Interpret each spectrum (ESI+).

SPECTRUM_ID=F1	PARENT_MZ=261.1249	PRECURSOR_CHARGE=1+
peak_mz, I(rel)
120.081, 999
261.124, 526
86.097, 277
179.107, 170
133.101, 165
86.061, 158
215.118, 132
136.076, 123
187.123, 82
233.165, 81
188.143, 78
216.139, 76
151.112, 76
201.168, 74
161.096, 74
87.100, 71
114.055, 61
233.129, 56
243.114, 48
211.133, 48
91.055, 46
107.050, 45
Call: Likely formula C14H16N2O3 ([M+H]+, ion C14H17N2O3+). Likely class: Carboxylic acids and derivatives. RT = 5.6 min.
Chance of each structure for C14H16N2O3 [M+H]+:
cyclo(Phe-4-Hyp), O=C1C(Cc2ccccc2)N=C(O)C2CC(O)CN12 (0.26)
cyclo(-L-Phe-D-6-Hyp), O=C1C(Cc2ccccc2)N=C(O)C2(O)CCCN12 (0.10)
3S-hydroxylcyclo(S-Pro-S-Phe), O=C1NC(Cc2ccccc2)C(=O)N2C(O)CCC12 (0.04)
other (0.60)
Peak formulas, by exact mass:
86.061: C4H8NO+ loss of C10H9NO2
86.097: C5H12N+ loss of C9H5NO3
91.055: C7H7+ loss of C7H10N2O3
107.050: C7H7O+ loss of C7H10N2O2
114.055: C5H8NO2+ loss of C9H9NO
120.081: C8H10N+ loss of C6H7NO3
133.101: C10H13+ loss of C4H4N2O3
136.076: C8H10NO+ loss of C6H7NO2
151.112: C10H15O+ loss of C4H2N2O2
161.096: C11H13O+ loss of C3H4N2O2
179.107: C11H15O2+ loss of C3H2N2O
187.123: C12H15N2+ loss of C2H2O3
215.118: C13H15N2O+ loss of CH2O2
233.129: C13H17N2O2+ loss of CO
243.114: C14H15N2O2+ loss of H2O
261.124: precursor

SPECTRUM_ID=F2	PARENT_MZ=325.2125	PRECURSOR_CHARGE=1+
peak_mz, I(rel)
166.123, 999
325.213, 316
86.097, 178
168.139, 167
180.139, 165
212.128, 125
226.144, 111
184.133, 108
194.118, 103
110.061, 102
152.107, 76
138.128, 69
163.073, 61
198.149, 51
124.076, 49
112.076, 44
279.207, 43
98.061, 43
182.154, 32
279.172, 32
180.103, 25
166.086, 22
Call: Composition C17H29N2O4+; not identified further. Likely class: Carboxylic acids and derivatives. RT = 5.6 min.
Peak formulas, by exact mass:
86.097: C5H12N+
98.061: C5H8NO+
110.061: C6H8NO+
112.076: C6H10NO+
124.076: C7H10NO+
138.128: C9H16N+ loss of C8H13NO4
152.107: C9H14NO+ loss of C8H15NO3
166.123: C10H16NO+ loss of C7H13NO3
168.139: C10H18NO+ loss of C7H11NO3
180.139: C11H18NO+ loss of C6H11NO3
184.133: C10H18NO2+ loss of C7H11NO2
194.118: C11H16NO2+ loss of C6H13NO2
198.149: C11H20NO2+ loss of C6H9NO2
212.128: C11H18NO3+ loss of C6H11NO
226.144: C12H20NO3+ loss of C5H9NO
279.207: C16H27N2O2+ loss of CH2O2
325.213: precursor

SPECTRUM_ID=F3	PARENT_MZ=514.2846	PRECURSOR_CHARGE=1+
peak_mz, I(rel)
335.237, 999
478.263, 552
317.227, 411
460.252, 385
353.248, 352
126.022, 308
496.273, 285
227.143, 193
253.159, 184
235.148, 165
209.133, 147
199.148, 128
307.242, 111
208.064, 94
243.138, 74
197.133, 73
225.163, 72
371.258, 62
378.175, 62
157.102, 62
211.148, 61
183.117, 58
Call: Composition C26H44NO7S+; not identified further. Likely class: Steroids and steroid derivatives. RT = 5.6 min.
Peak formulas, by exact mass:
126.022: C2H8NO3S+
157.102: C12H13+
183.117: C14H15+
197.133: C15H17+
199.148: C15H19+
208.064: C7H14NO4S+
209.133: C16H17+
211.148: C16H19+
225.163: C17H21+
227.143: C16H19O+
235.148: C18H19+
243.138: C16H19O2+
253.159: C18H21O+
307.242: C23H31+
317.227: C24H29+ loss of C2H15NO7S
335.237: C24H31O+ loss of C2H13NO6S
353.248: C24H33O2+ loss of C2H11NO5S
371.258: C24H35O3+ loss of C2H9NO4S
460.252: C26H38NO4S+ loss of 3 H2O
478.263: C26H40NO5S+ loss of 2 H2O
496.273: C26H42NO6S+ loss of H2O

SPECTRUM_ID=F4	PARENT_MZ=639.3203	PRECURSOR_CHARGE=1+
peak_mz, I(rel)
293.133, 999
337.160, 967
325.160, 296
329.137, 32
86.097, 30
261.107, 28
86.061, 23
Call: Not annotated. RT = 5.6 min

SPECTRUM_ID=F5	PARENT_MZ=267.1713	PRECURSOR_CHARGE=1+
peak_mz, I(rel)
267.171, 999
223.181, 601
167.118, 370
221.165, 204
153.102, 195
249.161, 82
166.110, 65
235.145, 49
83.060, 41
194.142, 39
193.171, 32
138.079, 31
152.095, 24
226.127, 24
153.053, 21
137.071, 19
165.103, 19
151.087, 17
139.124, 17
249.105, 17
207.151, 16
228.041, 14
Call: Composition C14H23N2O3+; not identified further. RT = 5.6 min.
Peak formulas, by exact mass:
83.060: C4H7N2+ loss of C10H16O3
153.102: C8H13N2O+ loss of C6H10O2
166.110: C9H14N2O+•
167.118: C9H15N2O+ loss of C5H8O2
193.171: C12H21N2+ loss of C2H2O3
221.165: C13H21N2O+ loss of CH2O2
223.181: C13H23N2O+ loss of CO2
235.145: C13H19N2O2+ loss of CH4O
249.161: C14H21N2O2+ loss of H2O
267.171: precursor

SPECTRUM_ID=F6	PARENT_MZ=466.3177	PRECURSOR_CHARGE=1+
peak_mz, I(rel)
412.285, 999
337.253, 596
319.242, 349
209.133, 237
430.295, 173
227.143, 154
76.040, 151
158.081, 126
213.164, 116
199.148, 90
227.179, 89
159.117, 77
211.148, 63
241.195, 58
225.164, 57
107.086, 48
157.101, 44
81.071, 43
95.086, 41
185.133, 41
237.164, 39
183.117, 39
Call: glycocholic acid, C26H43NO6, [M+H]+, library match (level 2). SMILES CC(CCC(=O)NCC(=O)O)C1CCC2C3C(O)CC4CC(O)CCC4(C)C3CC(O)C12C. (Lipids and lipid-like molecules / Steroids and steroid derivatives). RT = 5.6 min.
Peak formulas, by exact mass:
76.040: C2H6NO2+
81.071: C6H9+
95.086: C7H11+
107.086: C8H11+
157.101: C12H13+
158.081: C7H12NO3+ (*C(C)CCC(=O)NCC(=O)O)
159.117: C12H15+
183.117: C14H15+
185.133: C14H17+
199.148: C15H19+
209.133: C16H17+
211.148: C16H19+
213.164: C16H21+
225.164: C17H21+
227.143: C16H19O+
237.164: C18H21+
241.195: C18H25+
319.242: C24H31+ loss of C2H13NO6
337.253: C24H33O+ loss of C2H11NO5
412.285: C26H38NO3+ loss of 3 H2O
430.295: C26H40NO4+ loss of 2 H2O

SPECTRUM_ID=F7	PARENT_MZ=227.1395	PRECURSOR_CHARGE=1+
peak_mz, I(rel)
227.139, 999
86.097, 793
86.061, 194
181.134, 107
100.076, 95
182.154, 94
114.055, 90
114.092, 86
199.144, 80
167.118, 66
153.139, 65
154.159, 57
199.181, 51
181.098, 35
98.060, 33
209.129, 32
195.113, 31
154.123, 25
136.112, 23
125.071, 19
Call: Likely formula C11H18N2O3 ([M+H]+, ion C11H19N2O3+). Likely class: Carboxylic acids and derivatives. RT = 5.6 min.
Chance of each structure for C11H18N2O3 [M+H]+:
cyclo(L-Leu-L-4-Hyp), CC(C)CC1NC(=O)C2CC(O)CN2C1=O (0.15)
CC(C)CC1NC(=O)C2C(O)CCN2C1=O (0.11)
CCC(C)C1NC(=O)C2CC(O)CN2C1=O (0.06)
CCC(C)C1NC(=O)C2C(O)CCN2C1=O (0.04)
CC(C)CC1N=C(O)C2CCC(O)N2C1=O (0.03)
other (0.61)
Peak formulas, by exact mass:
86.061: C4H8NO+ loss of C7H11NO2
86.097: C5H12N+ loss of C6H7NO3
98.060: C5H8NO+ loss of C6H11NO2
100.076: C5H10NO+ loss of C6H9NO2
114.055: C5H8NO2+ loss of C6H11NO
114.092: C6H12NO+ loss of C5H7NO2
153.139: C9H17N2+ loss of C2H2O3
167.118: C9H15N2O+ loss of C2H4O2
181.098: C9H13N2O2+ loss of C2H6O
181.134: C10H17N2O+ loss of CH2O2
199.144: C10H19N2O2+ loss of CO
227.139: precursor

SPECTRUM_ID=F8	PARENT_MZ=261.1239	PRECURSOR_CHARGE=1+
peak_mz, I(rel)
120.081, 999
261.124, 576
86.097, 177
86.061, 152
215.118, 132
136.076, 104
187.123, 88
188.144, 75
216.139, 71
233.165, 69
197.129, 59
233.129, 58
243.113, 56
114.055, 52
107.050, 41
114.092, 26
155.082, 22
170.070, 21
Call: Composition C14H17N2O3+; not identified further. Likely class: Carboxylic acids and derivatives. RT = 5.7 min.
Peak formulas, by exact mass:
86.061: C4H8NO+ loss of C10H9NO2
86.097: C5H12N+ loss of C9H5NO3
107.050: C7H7O+ loss of C7H10N2O2
114.055: C5H8NO2+ loss of C9H9NO
120.081: C8H10N+ loss of C6H7NO3
136.076: C8H10NO+ loss of C6H7NO2
187.123: C12H15N2+ loss of C2H2O3
215.118: C13H15N2O+ loss of CH2O2
233.129: C13H17N2O2+ loss of CO
243.113: C14H15N2O2+ loss of H2O
261.124: precursor

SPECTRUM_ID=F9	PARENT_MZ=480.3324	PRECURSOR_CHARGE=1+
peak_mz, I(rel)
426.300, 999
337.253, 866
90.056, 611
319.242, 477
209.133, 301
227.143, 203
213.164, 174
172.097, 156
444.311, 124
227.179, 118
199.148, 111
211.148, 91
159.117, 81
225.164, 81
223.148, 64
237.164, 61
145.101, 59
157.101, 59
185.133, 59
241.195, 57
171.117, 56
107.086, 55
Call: [M+H]+ of Ala-CA (C27H45NO6); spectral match. CC(NC(=O)CCC(C)C1CCC2C3C(O)CC4CC(O)CCC4(C)C3CC(O)C12C)C(=O)O. RT = 5.7 min.
Peak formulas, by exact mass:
90.056: C3H8NO2+
107.086: C8H11+
145.101: C11H13+
157.101: C12H13+
159.117: C12H15+
171.117: C13H15+
172.097: C8H14NO3+ (*C(C)CCC(=O)NC(C)C(=O)O)
185.133: C14H17+
199.148: C15H19+
209.133: C16H17+
211.148: C16H19+
213.164: C16H21+
223.148: C17H19+
225.164: C17H21+
227.143: C16H19O+
237.164: C18H21+
241.195: C18H25+
319.242: C24H31+ loss of C3H15NO6
337.253: C24H33O+ loss of C3H13NO5
426.300: C27H40NO3+ loss of 3 H2O
444.311: C27H42NO4+ loss of 2 H2O

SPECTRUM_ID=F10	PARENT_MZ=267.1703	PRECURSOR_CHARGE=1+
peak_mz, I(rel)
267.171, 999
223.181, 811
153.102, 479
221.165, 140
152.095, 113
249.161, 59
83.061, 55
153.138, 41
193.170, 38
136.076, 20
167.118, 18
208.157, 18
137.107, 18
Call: Likely formula C14H22N2O3 ([M+H]+, ion C14H23N2O3+). RT = 5.7 min.
Peak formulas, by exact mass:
83.061: C4H7N2+ loss of C10H16O3
152.095: C8H12N2O+•
153.102: C8H13N2O+ loss of C6H10O2
153.138: C9H17N2+ loss of C5H6O3
193.170: C12H21N2+ loss of C2H2O3
221.165: C13H21N2O+ loss of CH2O2
223.181: C13H23N2O+ loss of CO2
249.161: C14H21N2O2+ loss of H2O
267.171: precursor

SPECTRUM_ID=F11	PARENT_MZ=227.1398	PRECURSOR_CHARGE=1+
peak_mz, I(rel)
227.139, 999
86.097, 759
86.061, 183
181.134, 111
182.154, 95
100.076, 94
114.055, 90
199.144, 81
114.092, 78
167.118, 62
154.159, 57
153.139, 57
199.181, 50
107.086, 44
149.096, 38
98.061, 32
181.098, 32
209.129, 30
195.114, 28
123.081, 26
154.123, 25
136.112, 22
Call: Composition C11H19N2O3+; not identified further. Likely class: Carboxylic acids and derivatives. RT = 5.7 min.
Peak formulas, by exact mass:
86.061: C4H8NO+ loss of C7H11NO2
86.097: C5H12N+ loss of C6H7NO3
98.061: C5H8NO+ loss of C6H11NO2
100.076: C5H10NO+ loss of C6H9NO2
107.086: C8H11+ loss of C3H8N2O3
114.055: C5H8NO2+ loss of C6H11NO
114.092: C6H12NO+ loss of C5H7NO2
149.096: C10H13O+ loss of CH6N2O2
153.139: C9H17N2+ loss of C2H2O3
167.118: C9H15N2O+ loss of C2H4O2
181.098: C9H13N2O2+ loss of C2H6O
181.134: C10H17N2O+ loss of CH2O2
199.144: C10H19N2O2+ loss of CO
227.139: precursor

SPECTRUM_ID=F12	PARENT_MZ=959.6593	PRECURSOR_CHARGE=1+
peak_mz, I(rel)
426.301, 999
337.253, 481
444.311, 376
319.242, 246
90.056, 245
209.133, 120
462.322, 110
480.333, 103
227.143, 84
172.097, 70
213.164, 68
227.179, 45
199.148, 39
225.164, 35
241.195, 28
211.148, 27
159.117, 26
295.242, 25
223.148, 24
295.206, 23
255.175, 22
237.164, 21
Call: Composition C54H91N2O12+; not identified further. Likely class: Steroids and steroid derivatives. RT = 5.7 min.
Chance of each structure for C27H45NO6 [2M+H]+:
Ala-CA, CC(NC(=O)CCC(C)C1CCC2C3C(O)CC4CC(O)CCC4(C)C3CC(O)C12C)C(=O)O (0.20)
Cholylsarcosine, CC(CCC(=O)N(C)CC(=O)O)C1CCC2C3C(O)CC4CC(O)CCC4(C)C3CC(O)C12C (0.05)
other (0.75)
Peak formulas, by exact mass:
90.056: C3H8NO2+
172.097: C8H14NO3+
209.133: C16H17+
213.164: C16H21+
227.143: C16H19O+
227.179: C17H23+
319.242: C24H31+
337.253: C24H33O+
426.301: C27H40NO3+
444.311: C27H42NO4+
462.322: C27H44NO5+
480.333: C27H46NO6+

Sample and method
Sample origin: Alteromonas
Mass spectrometer: Q Exactive
Extract: PPL SPE, acidified to pH 2
Medium: iron-supplemented medium
Genotype: wild type
Project: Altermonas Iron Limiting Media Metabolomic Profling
